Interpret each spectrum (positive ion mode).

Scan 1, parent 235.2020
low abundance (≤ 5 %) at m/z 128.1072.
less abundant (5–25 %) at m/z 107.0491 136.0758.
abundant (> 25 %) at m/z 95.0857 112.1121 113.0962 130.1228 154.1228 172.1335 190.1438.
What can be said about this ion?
Ion formula C11H27N2O3+; adduct and structure open. Eluted at 205 s.
Fragment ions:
190.1438: C9H20NO3+ (loss of C2H7N)
172.1335: C9H18NO2+ (loss of C2H9NO)
154.1228: C9H16NO+ (loss of C2H11NO2)
130.1228: C7H16NO+
113.0962: C7H13O+
112.1121: C7H14N+
107.0491: C7H7O+
95.0857: C7H11+

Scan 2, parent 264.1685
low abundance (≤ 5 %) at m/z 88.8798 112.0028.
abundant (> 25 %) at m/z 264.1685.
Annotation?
Ion formula C12H23N3NaO2+; adduct and structure open. This ion alone may not settle the call. Eluted at 206 s.

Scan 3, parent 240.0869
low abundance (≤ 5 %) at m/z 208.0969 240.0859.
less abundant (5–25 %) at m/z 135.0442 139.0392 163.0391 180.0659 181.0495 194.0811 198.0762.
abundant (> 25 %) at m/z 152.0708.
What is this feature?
Putatively N-Acetyl-3-hydroxy-L-tyrosine (C11H13NO5, [M+H]+): O=C(O)C(Cc1ccc(O)c(O)c1)NC(C)=O. Eluted at 217 s.
Fragment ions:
240.0859: precursor
198.0762: C9H12NO4+ (loss of C2H2O)
194.0811: C10H12NO3+ (loss of CH2O2)
181.0495: C9H9O4+ from *C(Cc1ccc(O)c(O)c1)C(=O)O
180.0659: C9H10NO3+ (loss of C2H4O2)
163.0391: C9H7O3+ (loss of C2H7NO2)
152.0708: C8H10NO2+ (loss of C3H4O3)
139.0392: C7H7O3+
135.0442: C8H7O2+

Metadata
Species: Fusarium culmorum
Instrument: Q-Exactive
Preparation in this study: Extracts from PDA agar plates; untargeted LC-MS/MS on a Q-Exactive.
Treatment: monoculture
Medium: PDA agar
Data set: Fusarium - Serratia Interaction
